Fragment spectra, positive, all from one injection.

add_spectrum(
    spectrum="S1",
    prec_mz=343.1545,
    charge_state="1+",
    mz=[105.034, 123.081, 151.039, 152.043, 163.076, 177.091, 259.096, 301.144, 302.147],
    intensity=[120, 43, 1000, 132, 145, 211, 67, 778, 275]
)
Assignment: C20H23O5+; most likely C20H22O5 as [M+H]+. No structure assigned. Retention 283 s.
Annotated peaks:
  m/z 301.144 C18H21O4+ loss of C2H2O
  m/z 259.096 C15H15O4+ loss of C5H8O
  m/z 177.091 C11H13O2+
  m/z 163.076 C10H11O2+
  m/z 151.039 C8H7O3+
  m/z 105.034 C7H5O+

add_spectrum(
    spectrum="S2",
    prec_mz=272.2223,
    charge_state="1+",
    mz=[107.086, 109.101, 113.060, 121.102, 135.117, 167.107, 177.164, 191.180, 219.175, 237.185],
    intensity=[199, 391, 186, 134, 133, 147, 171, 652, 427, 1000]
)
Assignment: C15H30NO3+; most likely C15H26O3 as [M+NH4]+. No structure assigned. Retention 286 s.
Annotated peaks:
  m/z 237.185 C15H25O2+ loss of H2O + NH3
  m/z 219.175 C15H23O+ loss of 2 H2O + NH3
  m/z 191.180 C14H23+ loss of CH7NO3
  m/z 177.164 C13H21+ loss of C2H9NO3
  m/z 135.117 C10H15+
  m/z 121.102 C9H13+
  m/z 113.060 C6H9O2+
  m/z 109.101 C8H13+
  m/z 107.086 C8H11+

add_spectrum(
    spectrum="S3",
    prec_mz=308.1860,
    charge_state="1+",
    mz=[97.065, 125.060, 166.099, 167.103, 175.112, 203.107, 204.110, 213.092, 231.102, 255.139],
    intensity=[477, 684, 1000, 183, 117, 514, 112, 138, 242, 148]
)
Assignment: C17H26NO4+; most likely C17H22O4 as [M+NH4]+. No structure assigned. Retention 290 s.
Annotated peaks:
  m/z 255.139 C17H19O2+ loss of 2 H2O + NH3
  m/z 231.102 C14H15O3+ loss of C3H11NO
  m/z 213.092 C14H13O2+ loss of C3H13NO2
  m/z 203.107 C13H15O2+
  m/z 175.112 C12H15O+
  m/z 166.099 C10H14O2+•
  m/z 125.060 C7H9O2+
  m/z 97.065 C6H9O+

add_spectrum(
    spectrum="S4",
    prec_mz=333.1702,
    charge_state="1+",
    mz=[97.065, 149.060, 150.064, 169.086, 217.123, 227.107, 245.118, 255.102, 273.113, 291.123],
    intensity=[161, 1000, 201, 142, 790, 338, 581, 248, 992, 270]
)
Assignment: Ion formula C19H25O5+; adduct and structure open. Retention 290 s.
Annotated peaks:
  m/z 291.123 C16H19O5+ loss of C3H6
  m/z 273.113 C16H17O4+ loss of C3H8O
  m/z 255.102 C16H15O3+ loss of C3H10O2
  m/z 245.118 C15H17O3+ loss of C4H8O2
  m/z 227.107 C15H15O2+
  m/z 217.123 C14H17O2+
  m/z 169.086 C9H13O3+
  m/z 149.060 C9H9O2+
  m/z 97.065 C6H9O+

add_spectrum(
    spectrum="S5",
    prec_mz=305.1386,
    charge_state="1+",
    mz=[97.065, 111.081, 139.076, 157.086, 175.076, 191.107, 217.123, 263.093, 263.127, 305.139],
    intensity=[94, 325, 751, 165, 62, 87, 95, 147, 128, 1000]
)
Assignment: Ion formula C17H21O5+; adduct and structure open. Retention 291 s.
Annotated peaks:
  m/z 305.139 C17H21O5+ precursor
  m/z 263.093 C14H15O5+ loss of C3H6
  m/z 217.123 C14H17O2+ loss of C3H4O3
  m/z 191.107 C12H15O2+
  m/z 175.076 C11H11O2+
  m/z 157.086 C8H13O3+
  m/z 139.076 C8H11O2+
  m/z 111.081 C7H11O+
  m/z 97.065 C6H9O+

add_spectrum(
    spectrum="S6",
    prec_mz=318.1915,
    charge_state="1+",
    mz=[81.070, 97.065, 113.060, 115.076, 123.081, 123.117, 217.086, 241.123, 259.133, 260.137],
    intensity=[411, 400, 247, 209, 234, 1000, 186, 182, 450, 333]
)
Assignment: Ion formula C15H28NO6+; adduct and structure open. Retention 297 s.
Annotated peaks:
  m/z 123.117 C9H15+
  m/z 115.076 C6H11O2+
  m/z 113.060 C6H9O2+
  m/z 97.065 C6H9O+
  m/z 81.070 C6H9+

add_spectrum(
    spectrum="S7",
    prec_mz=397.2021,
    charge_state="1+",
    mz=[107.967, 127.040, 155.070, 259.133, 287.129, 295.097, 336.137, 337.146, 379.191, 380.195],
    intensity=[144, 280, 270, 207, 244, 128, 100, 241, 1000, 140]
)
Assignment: Tentative composition C24H29O5+. Retention 297 s.
Annotated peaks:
  m/z 379.191 C24H27O4+ loss of H2O
  m/z 337.146 C21H21O4+ loss of C3H8O
  m/z 295.097 C18H15O4+
  m/z 287.129 C17H19O4+
  m/z 259.133 C16H19O3+
  m/z 155.070 C8H11O3+
  m/z 127.040 C6H7O3+

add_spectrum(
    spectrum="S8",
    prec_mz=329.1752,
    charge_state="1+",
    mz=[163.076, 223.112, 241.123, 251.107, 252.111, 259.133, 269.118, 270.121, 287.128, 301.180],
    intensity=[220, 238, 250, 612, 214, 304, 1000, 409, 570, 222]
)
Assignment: Ion formula C20H25O4+; adduct and structure open. Retention 298 s.
Annotated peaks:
  m/z 301.180 C19H25O3+ loss of CO
  m/z 287.128 C17H19O4+ loss of C3H6
  m/z 269.118 C17H17O3+ loss of C3H8O
  m/z 259.133 C16H19O3+ loss of C4H6O
  m/z 251.107 C17H15O2+ loss of C3H10O2
  m/z 241.123 C16H17O2+ loss of C4H8O2
  m/z 223.112 C16H15O+
  m/z 163.076 C10H11O2+

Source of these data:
Organism: Homo sapiens
Instrument: Q Exactive
Material: tooth crown (enamel and dentin)
Method: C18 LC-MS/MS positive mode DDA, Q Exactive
Treatment: peroxymonosulfate bleaching
Title: phase 3 300 human teeth samples
